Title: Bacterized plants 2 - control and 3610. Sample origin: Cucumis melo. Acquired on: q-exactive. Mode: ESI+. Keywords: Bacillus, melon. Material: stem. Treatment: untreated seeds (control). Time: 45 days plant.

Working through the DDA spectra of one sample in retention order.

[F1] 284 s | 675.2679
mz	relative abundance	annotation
110.952	0.02
122.932	0.02
384.771	0.02
393.004	0.02
400.462	0.02
497.181	0.17	C28H28ClF2N2O2+
557.196	0.02
643.240	0.10	C34H38ClF2N2O6+ loss of CH4O
644.244	0.15	C34H39ClF2N2O6+•
657.257	0.12	C35H40ClF2N2O6+ loss of H2O
675.267	1.00	precursor
Identity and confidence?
Formula C35H41ClF2N2O7 ([M+H]+), rings plus double bonds: 15. No structure assigned.

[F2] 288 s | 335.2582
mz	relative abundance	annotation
79.055	0.19	C6H7+
81.070	0.65	C6H9+
83.086	0.06	C6H11+
91.054	0.05	C7H7+
93.070	0.42	C7H9+
95.086	0.53	C7H11+
105.070	0.07	C8H9+
107.086	0.11	C8H11+
109.101	0.22	C8H13+
121.101	0.19	C9H13+
123.117	0.07	C9H15+
133.102	0.10	C10H13+
135.116	0.06	C10H15+
335.257	1.00	precursor
Annotation?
Ion formula C21H35O3+; adduct and structure open.

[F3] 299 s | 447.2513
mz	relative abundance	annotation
79.054	0.15	C6H7+
81.070	0.42	C6H9+
93.070	0.25	C7H9+
95.086	0.40	C7H11+
107.086	0.17	C8H11+
109.101	0.22	C8H13+
113.000	0.50	CH6O4P+
119.086	0.09	C9H11+
121.101	0.17	C9H13+
123.117	0.09	C9H15+
135.117	0.13	C10H15+
169.026	0.25	C4H10O5P+
261.221	0.17	C18H29O+
335.258	1.00	C21H35O3+
What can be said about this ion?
Likely formula C22H39O7P ([M+H]+, ion C22H40O7P+).
Ranked candidates for C22H39O7P [M+H]+: CCC=CCC=CCC=CCCCCCCCC(=O)OCC(O)COP(=O)(O)OC (in silico): 0.11; CCC=CCC=CCC=CCCCCCCCC(=O)OC(CO)COP(=O)(O)OC (in silico): 0.04; other: 0.85

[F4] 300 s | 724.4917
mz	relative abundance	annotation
79.055	0.16	C6H7+
81.070	0.18	C6H9+
91.054	0.11	C7H7+
93.070	0.29	C7H9+
95.086	0.22	C7H11+
105.070	0.05	C8H9+
107.086	0.16	C8H11+
109.101	0.11	C8H13+
119.086	0.13	C9H11+
121.101	0.16	C9H13+
135.117	0.12	C10H15+
147.117	0.08	C11H15+
149.132	0.04	C11H17+
595.472	1.00
Annotation?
Ion formula C38H72NNaO8P+; adduct and structure open. This ion alone may not settle the call.

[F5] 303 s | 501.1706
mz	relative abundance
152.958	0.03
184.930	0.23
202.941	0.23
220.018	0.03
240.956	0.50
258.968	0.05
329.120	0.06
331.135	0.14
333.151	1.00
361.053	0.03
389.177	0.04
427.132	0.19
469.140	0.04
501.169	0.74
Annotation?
No confident match or formula.
